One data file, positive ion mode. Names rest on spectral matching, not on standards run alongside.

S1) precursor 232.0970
91.0544 | 13 "C7H7+ (C6H7NO3 lost)" / 103.0539 | 51 "C8H7+ (C5H7NO3 lost)" / 104.0571 | 10 / 107.0495 | 23 "C7H7O+ (C6H7NO2 lost)" / 120.0800 | 18 "C8H10N+ (C5H4O3 lost)" / 128.0629 | 6 / 129.0693 | 5 "C10H9+ (C3H5NO3 lost)" / 130.0652 | 42 "C9H8N+ (C4H6O3 lost)" / 131.0454 | 6 / 131.0699 | 12 / 141.0682 | 15 / 142.0661 | 15 / 143.0745 | 14 / 144.0781 | 8 / 156.0783 | 9 / 158.0967 | 10 "C11H12N+ (C2H2O3 lost)" / 167.0751 | 6 / 168.0800 | 12 "C12H10N+ (CH2O2 + H2O lost)" / 184.0756 | 28 "C12H10NO+ (CH4O2 lost)" / 186.0908 | 100 "C12H12NO+ (CH2O2 lost)" / 187.0928 | 9 / 216.0668 | 11 / 232.0964 | 5 "C13H14NO3+ precursor"
Best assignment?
Likely formula C13H13NO3 ([M+H]+, ion C13H14NO3+). Class: Carboxylic acids and derivatives. (p = 0.92). Observed at 219 s.
Chance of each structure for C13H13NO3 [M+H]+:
2-(furan-2-ylamino)-3-phenylpropanoic acid, O=C(O)C(Cc1ccccc1)Nc1ccco1, p=0.14
O=C(O)C(Cc1ccccc1)N1CC=CC1=O (in silico), p=0.14
2-(but-3-ynoylamino)-3-phenylpropanoic acid, C#CCC(=O)NC(Cc1ccccc1)C(=O)O, p=0.03
not listed, p=0.69

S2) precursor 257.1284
95.0599 | 8 "C5H7N2+ (C10H10O2 lost)" / 109.0771 | 5 / 120.0680 | 23 "C7H8N2+•" / 121.0748 | 5 / 125.0465 | 100 "C6H7NO2+•" / 126.0500 | 10 / 133.0628 | 5 / 148.0608 | 6 / 154.1231 | 11 / 166.0731 | 11 "C8H10N2O2+•" / 211.1234 | 20 "C14H15N2+ (CH2O2 lost)" / 257.1290 | 77 "C15H17N2O2+ precursor"
Best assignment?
Composition C15H17N2O2+; not identified further. (p = 0.95). Observed at 210 s.

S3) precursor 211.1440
79.0542 | 7 "C6H7+ (C5H12N2O2 lost)" / 108.0683 | 5 / 109.0785 | 9 / 121.0755 | 26 "C7H9N2+ (C4H10O2 lost)" / 122.0842 | 28 "C7H10N2+•" / 123.0904 | 5 / 124.0993 | 6 / 135.0923 | 23 "C8H11N2+ (C3H8O2 lost)" / 136.0986 | 85 "C8H12N2+•" / 137.1067 | 100 "C8H13N2+ (C3H6O2 lost)" / 138.1089 | 13 / 145.0740 | 14 / 146.0817 | 5 / 147.0894 | 8 / 149.1055 | 26 / 150.1141 | 15 "C9H14N2+•" / 151.0892 | 6 / 159.0913 | 15 "C10H11N2+ (CH8O2 lost)" / 160.0993 | 34 "C10H12N2+•" / 161.1066 | 24 "C10H13N2+ (CH6O2 lost)" / 163.1252 | 11 / 164.0894 | 7 / 164.1200 | 5 / 165.1075 | 6 / 165.1354 | 4 / 173.1072 | 9 / 175.1240 | 31 / 176.1256 | 5 / 176.9844 | 5 / 193.1334 | 39 "C11H17N2O+ (H2O lost)" / 194.1369 | 5
What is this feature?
Likely formula C11H18N2O2 ([M+H]+, ion C11H19N2O2+). Class: Diazines. (p = 0.99). Observed at 189 s.

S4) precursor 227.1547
135.0898 | 14 / 136.0679 | 5 / 136.0995 | 100 "C8H12N2+•" / 227.1536 | 34 "C15H19N2+ precursor"
What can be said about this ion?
Likely formula C15H18N2 ([M+H]+, ion C15H19N2+). (p = 0.91). Observed at 342 s.

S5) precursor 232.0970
91.0543 | 100 "C7H7+ (C6H7NO3 lost)" / 92.0577 | 5 / 103.0541 | 4 / 115.0543 | 2 / 118.0656 | 3 / 131.0852 | 4 "C10H11+ (C3H3NO3 lost)" / 143.0737 | 3 / 158.0966 | 85 "C11H12N+ (C2H2O3 lost)" / 159.0995 | 8 / 186.0915 | 67 "C12H12NO+ (CH2O2 lost)" / 187.0939 | 6
Annotation?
Likely formula C13H13NO3 ([M+H]+, ion C13H14NO3+). (p = 0.86). Observed at 240 s.
Chance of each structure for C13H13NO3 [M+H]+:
O=C(O)C(Cc1ccccc1)N1CC=CC1=O (in silico), p=0.09
O=C(O)C1CCC(=O)N1C=Cc1ccccc1 (in silico), p=0.04
1-benzyl-3-oxa-8-azabicyclo[3.2.1]octane-2,4-dione, O=C1OC(=O)C2(Cc3ccccc3)CCC1N2, p=0.04
not listed, p=0.83

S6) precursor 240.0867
106.0646 | 14 "C7H8N+ (C4H6O5 lost)" / 107.0493 | 10 "C7H7O+ (C4H7NO4 lost)" / 124.0362 | 5 / 126.0551 | 4 "C6H8NO2+ (C5H6O3 lost)" / 134.0598 | 26 "C8H8NO+ (C3H6O4 lost)" / 150.0555 | 7 "C8H8NO2+ (C3H6O3 lost)" / 152.0701 | 68 "C8H10NO2+ (C3H4O3 lost)" / 153.0749 | 8 / 162.0535 | 20 / 180.0647 | 47 "C9H10NO3+ (C2H4O2 lost)" / 190.0496 | 100 "C10H8NO3+ (CH6O2 lost)" / 191.0535 | 12 / 194.0808 | 37 "C10H12NO3+ (CH2O2 lost)" / 194.1203 | 5 / 195.0819 | 4 / 197.1071 | 7 / 222.0770 | 6
Identity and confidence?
Likely formula C11H13NO5 ([M+H]+, ion C11H14NO5+). (p = 0.98). Observed at 187 s.
Chance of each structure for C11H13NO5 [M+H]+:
monocillinol B, C=C1OC2C=C(C(=O)OC)CC(O)C2NC1=O, p=0.29
not listed, p=0.71

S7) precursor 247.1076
70.0665 | 9 / 91.0542 | 7 / 98.0600 | 15 / 103.0547 | 11 / 117.0576 | 5 / 118.0643 | 26 "C8H8N+ (C5H7NO3 lost)" / 119.0688 | 6 / 120.0801 | 53 / 121.0847 | 10 / 130.0647 | 58 "C9H8N+ (C4H7NO3 lost)" / 131.0491 | 4 / 131.0716 | 7 / 132.0806 | 65 "C9H10N+ (C4H5NO3 lost)" / 133.0847 | 6 / 142.0642 | 32 "C10H8N+ (C3H7NO3 lost)" / 143.0725 | 14 "C10H9N+•" / 144.0813 | 27 "C10H10N+ (C3H5NO3 lost)" / 145.0829 | 4 / 146.0599 | 74 "C9H8NO+ (C4H7NO2 lost)" / 147.0633 | 5 / 153.0651 | 6 / 154.0735 | 79 / 155.0775 | 6 / 156.0796 | 6 / 158.0900 | 8 / 159.0917 | 100 "C10H11N2+ (C3H4O3 lost)" / 160.0909 | 10 / 169.0763 | 6 "C11H9N2+ (C2H6O3 lost)" / 170.0589 | 40 "C11H8NO+ (C2H7NO2 lost)" / 171.0651 | 6 / 172.1094 | 6 / 184.0765 | 6 / 186.0914 | 42 / 188.0709 | 56 "C11H10NO2+ (C2H5NO lost)" / 189.0770 | 4 / 245.1295 | 7
What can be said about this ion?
Tentative: N-Acetyltryptophan (C13H14N2O3, [M+H]+), OC(=O)C(Cc1c[nH]c2ccccc12)NC(C)=O, or a close isomer. Class: Organic acids and derivatives / Carboxylic acids and derivatives. Observed at 222 s.

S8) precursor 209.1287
121.0762 | 29 "C7H9N2+ (C4H8O2 lost)" / 122.0792 | 8 / 132.0647 | 5 / 133.0754 | 4 "C8H9N2+ (C3H8O2 lost)" / 135.0919 | 12 "C8H11N2+ (C3H6O2 lost)" / 136.0991 | 10 / 137.1070 | 42 "C8H13N2+ (C3H4O2 lost)" / 140.1444 | 5 / 147.0911 | 19 "C9H11N2+ (C2H6O2 lost)" / 148.0979 | 25 / 149.0740 | 4 / 149.1058 | 6 / 153.1035 | 4 / 163.1233 | 100 "C10H15N2+ (CH2O2 lost)" / 164.1288 | 10 / 165.1015 | 26 "C9H13N2O+ (C2H4O lost)" / 209.1291 | 10 "C11H17N2O2+ precursor"
Annotation?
Composition C11H17N2O2+; not identified further. (p = 0.99). Observed at 230 s.

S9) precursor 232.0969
79.0543 | 5 "C6H7+ (C7H7NO3 lost)" / 91.0541 | 9 "C7H7+ (C6H7NO3 lost)" / 103.0548 | 25 "C8H7+ (C5H7NO3 lost)" / 105.0698 | 3 / 107.0492 | 13 "C7H7O+ (C6H7NO2 lost)" / 115.0545 | 3 / 120.0804 | 7 "C8H10N+ (C5H4O3 lost)" / 128.0604 | 3 / 129.0647 | 3 / 130.0647 | 23 "C9H8N+ (C4H6O3 lost)" / 131.0515 | 6 / 131.0702 | 6 / 141.0716 | 3 / 142.0648 | 7 "C10H8N+ (C3H6O3 lost)" / 143.0718 | 17 "C10H9N+•" / 144.0766 | 7 / 156.0815 | 5 / 157.0853 | 4 / 158.0958 | 16 "C11H12N+ (C2H2O3 lost)" / 168.0792 | 5 / 184.0752 | 27 "C12H10NO+ (CH4O2 lost)" / 185.0869 | 3 / 186.0918 | 100 "C12H12NO+ (CH2O2 lost)" / 187.0939 | 11 / 192.0620 | 7
Best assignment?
Likely formula C13H13NO3 ([M+H]+, ion C13H14NO3+). Class: Carboxylic acids and derivatives. (p = 0.92). Observed at 276 s.
Chance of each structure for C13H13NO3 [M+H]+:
2-(furan-2-ylamino)-3-phenylpropanoic acid, O=C(O)C(Cc1ccccc1)Nc1ccco1, p=0.14
O=C(O)C(Cc1ccccc1)N1CC=CC1=O (in silico), p=0.14
2-(but-3-ynoylamino)-3-phenylpropanoic acid, C#CCC(=O)NC(Cc1ccccc1)C(=O)O, p=0.03
not listed, p=0.69

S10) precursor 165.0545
65.0384 | 3 / 91.0542 | 100 "C7H7+ (C2H2O3 lost)" / 92.0577 | 6 / 95.0486 | 3 / 119.0487 | 97 "C8H7O+ (CH2O2 lost)" / 120.0519 | 10 / 129.0440 | 2 / 147.0434 | 66 "C9H7O2+ (H2O lost)" / 148.0473 | 7
What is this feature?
Composition C9H9O3+; not identified further. Class: Cinnamic acids and derivatives. (p = 1.00). Observed at 193 s.

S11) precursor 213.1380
121.0760 | 14 "C7H9N2+ (C7H8 lost)" / 122.0838 | 100 "C7H10N2+•" / 123.0856 | 10 / 135.0961 | 4 / 170.0964 | 4 "C12H12N+ (C2H5N lost)" / 213.1384 | 44 "C14H17N2+ precursor"
What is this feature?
Likely formula C14H16N2 ([M+H]+, ion C14H17N2+). (p = 1.00). Observed at 337 s.
Chance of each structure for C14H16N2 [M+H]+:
3,5-dimethyl-2-(2-phenylethyl)pyrazine, Cc1cnc(CCc2ccccc2)c(C)n1, p=0.09
2,5-dimethyl-3-(2-phenylethyl)pyrazine, Cc1cnc(C)c(CCc2ccccc2)n1 (in silico), p=0.03
not listed, p=0.88

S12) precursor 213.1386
121.0760 | 20 "C7H9N2+ (C7H8 lost)" / 122.0835 | 100 "C7H10N2+•" / 123.0875 | 6 / 135.0914 | 4 / 213.1389 | 28 "C14H17N2+ precursor"
What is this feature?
Likely formula C14H16N2 ([M+H]+, ion C14H17N2+). (p = 1.00). Observed at 340 s.
Chance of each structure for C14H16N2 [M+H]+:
3,5-dimethyl-2-(2-phenylethyl)pyrazine, Cc1cnc(CCc2ccccc2)c(C)n1, p=0.09
2,5-dimethyl-3-(2-phenylethyl)pyrazine, Cc1cnc(C)c(CCc2ccccc2)n1 (in silico), p=0.03
not listed, p=0.88

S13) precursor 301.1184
121.0248 | 4 "C2H5N2O4+ (C14H12 lost)" / 121.0603 | 4 "C3H9N2O3+ (C13H8O lost)" / 131.0469 | 5 / 136.0289 | 6 / 153.0194 | 5 / 168.0850 | 10 / 169.0823 | 8 / 178.0648 | 8 "C13H8N+ (C3H9NO4 lost)" / 182.0285 | 11 / 195.0910 | 100 "C13H11N2+ (C3H6O4 lost)" / 196.0790 | 12 / 197.1079 | 6 "C13H13N2+ (C3H4O4 lost)" / 201.0572 | 4 / 229.0488 | 7 "C13H9O4+ (C3H8N2 lost)" / 241.0951 | 12 / 257.0436 | 6 / 257.1098 | 5 / 259.1053 | 8 / 269.0903 | 12 "C15H13N2O3+ (CH4O lost)" / 287.1032 | 16 "C15H15N2O4+ (CH2 lost)"
Which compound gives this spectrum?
Likely formula C16H16N2O4 ([M+H]+, ion C16H17N2O4+). Class: Carboxylic acids and derivatives. (p = 0.95). Observed at 272 s.
Chance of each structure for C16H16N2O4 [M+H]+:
COC(=O)c1ccc(NC(Cc2ccccc2)C(=O)O)cn1 (in silico), p=0.22
not listed, p=0.78

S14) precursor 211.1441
70.0650 | 6 "C4H8N+ (C7H11NO2 lost)" / 98.0599 | 10 "C5H8NO+ (C6H11NO lost)" / 103.0538 | 3 / 104.0582 | 2 / 114.0915 | 9 "C6H12NO+ (C5H7NO lost)" / 120.0798 | 8 "C8H10N+ (C3H9NO2 lost)" / 121.0830 | 21 / 122.0781 | 3 / 134.0809 | 4 / 135.0906 | 15 "C8H11N2+ (C3H8O2 lost)" / 136.0961 | 7 / 137.1088 | 5 / 138.1273 | 6 "C9H16N+ (C2H3NO2 lost)" / 142.0627 | 3 / 145.0720 | 3 / 146.0843 | 17 "C9H10N2+•" / 149.1066 | 31 "C9H13N2+ (C2H6O2 lost)" / 150.1154 | 15 "C9H14N2+•" / 151.1212 | 5 / 153.0613 | 3 / 154.0733 | 8 / 155.1530 | 4 / 161.1071 | 100 "C10H13N2+ (CH6O2 lost)" / 162.1114 | 10 / 163.0855 | 4 "C9H11N2O+ (C2H8O lost)" / 163.1213 | 6 / 174.9861 | 2 / 178.1076 | 3 / 179.1169 | 5 "C10H15N2O+ (CH4O lost)" / 183.1489 | 3 / 194.1186 | 2 / 195.0933 | 18 / 209.1307 | 6 / 211.1446 | 13 "C11H19N2O2+ precursor"
What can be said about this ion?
Likely formula C11H18N2O2 ([M+H]+, ion C11H19N2O2+). (p = 0.98). Observed at 205 s.

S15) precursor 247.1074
103.0540 | 3 / 115.0530 | 5 "C9H7+ (C4H8N2O3 lost)" / 117.0579 | 4 / 118.0647 | 23 "C8H8N+ from *c1c[nH]c2ccccc12" / 130.0643 | 33 "C9H8N+ indolylmethyl (quinolinium)" / 131.0683 | 4 / 132.0806 | 46 "C9H10N+ from *Cc1c[nH]c2ccccc12" / 133.0836 | 4 / 142.0646 | 19 "C10H8N+ (C3H7NO3 lost)" / 143.0713 | 11 / 144.0808 | 24 "C10H10N+ (C3H5NO3 lost)" / 145.0834 | 3 / 146.0599 | 71 "C9H8NO+ (C4H7NO2 lost)" / 147.0625 | 6 / 156.0820 | 4 / 158.0854 | 5 / 159.0914 | 100 "C10H11N2+ tryptophan immonium" / 160.0756 | 6 "C10H10NO+ (C3H5NO2 lost)" / 160.0945 | 8 / 169.0751 | 3 "C11H9N2+ (C2H6O3 lost)" / 170.0597 | 31 "C11H8NO+ (C2H7NO2 lost)" / 171.0651 | 3 / 186.0924 | 4 / 187.0883 | 2 / 188.0709 | 54 "C11H10NO2+ from *C(Cc1c[nH]c2ccccc12)C(=O)O" / 189.0737 | 5 / 201.1017 | 6 "C12H13N2O+ (CH2O2 lost)"
Identity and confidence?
[M+H]+, C13H14N2O3, CC(=O)NC(Cc1c[nH]c2ccccc12)C(=O)O, N-Acetyltryptophan [level 2]. Compound class: Carboxylic acids and derivatives. Observed at 218 s.

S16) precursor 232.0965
79.0534 | 10 "C6H7+ (C7H7NO3 lost)" / 91.0552 | 20 / 103.0536 | 42 "C8H7+ (C5H7NO3 lost)" / 105.0688 | 4 / 107.0488 | 17 "C7H7O+ (C6H7NO2 lost)" / 115.0528 | 4 / 120.0806 | 13 "C8H10N+ (C5H4O3 lost)" / 129.0678 | 4 / 130.0637 | 44 / 131.0512 | 6 / 141.0668 | 4 / 142.0653 | 7 "C10H8N+ (C3H6O3 lost)" / 143.0720 | 25 "C10H9N+•" / 144.0836 | 3 / 156.0786 | 10 / 157.0840 | 3 / 158.0984 | 14 / 159.0950 | 4 / 168.0820 | 5 / 184.0750 | 20 "C12H10NO+ (CH4O2 lost)" / 185.0803 | 3 / 186.0456 | 3 / 186.0908 | 100 "C12H12NO+ (CH2O2 lost)" / 187.0953 | 8
Identity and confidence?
Likely formula C13H13NO3 ([M+H]+, ion C13H14NO3+). Class: Carboxylic acids and derivatives. (p = 0.92). Observed at 287 s.
Chance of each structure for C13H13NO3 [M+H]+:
2-(furan-2-ylamino)-3-phenylpropanoic acid, O=C(O)C(Cc1ccccc1)Nc1ccco1, p=0.14
O=C(O)C(Cc1ccccc1)N1CC=CC1=O (in silico), p=0.14
2-(but-3-ynoylamino)-3-phenylpropanoic acid, C#CCC(=O)NC(Cc1ccccc1)C(=O)O, p=0.03
not listed, p=0.69

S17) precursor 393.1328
115.0532 | 8 "C9H7+" / 119.0483 | 7 "C8H7O+" / 123.0443 | 38 "C7H7O2+" / 143.0513 | 6 / 146.0704 | 6 / 147.0417 | 19 / 148.0461 | 8 / 161.0571 | 6 / 163.0384 | 6 "C9H7O3+" / 165.0533 | 13 "C9H9O3+" / 167.0860 | 5 "C13H11+" / 171.0403 | 15 / 171.0808 | 16 "C12H11O+" / 223.0754 | 10 "C15H11O2+ (C8H10O4 lost)" / 241.0859 | 100 "C15H13O3+ (C8H8O3 lost)" / 242.0907 | 14
Best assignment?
Likely formula C23H20O6 ([M+H]+, ion C23H21O6+). (p = 0.98). Observed at 298 s.
Chance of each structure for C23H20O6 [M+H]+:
Oc1ccc(C2Oc3c(C=Cc4ccccc4)c(O)cc(O)c3CC2O)cc1O (in silico), p=0.17
not listed, p=0.83

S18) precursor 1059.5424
83.0472 | 2 / 85.0277 | 5 "C4H5O2+" / 111.0442 | 7 "C6H7O2+" / 127.0389 | 7 "C6H7O3+" / 129.0531 | 6 / 141.0164 | 4 / 153.0532 | 2 / 171.0651 | 100 "C8H11O4+" / 172.0695 | 10 / 231.0860 | 48 "C10H15O6+" / 232.0890 | 10 / 419.3382 | 3 / 437.3404 | 6 "C30H45O2+" / 685.4285 | 2
What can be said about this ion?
Composition C52H83O22+; not identified further. Class: Prenol lipids. (p = 0.99). Observed at 302 s.

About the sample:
Source given for the study: food metagenome
Instrument: maXis
Preparation in this study: Ethanol extraction of food; C18 reversed-phase UHPLC, Bruker maXis Impact QTOF, positive polarity LC-MS/MS.
Sample metadata: material: MMs_Peanut_Chocolate_Candies; extract: ethanol; method: C18 RP-UHPLC, positive mode, maXis Impact
Dataset: GFOP - Food - Plate23 candy complex
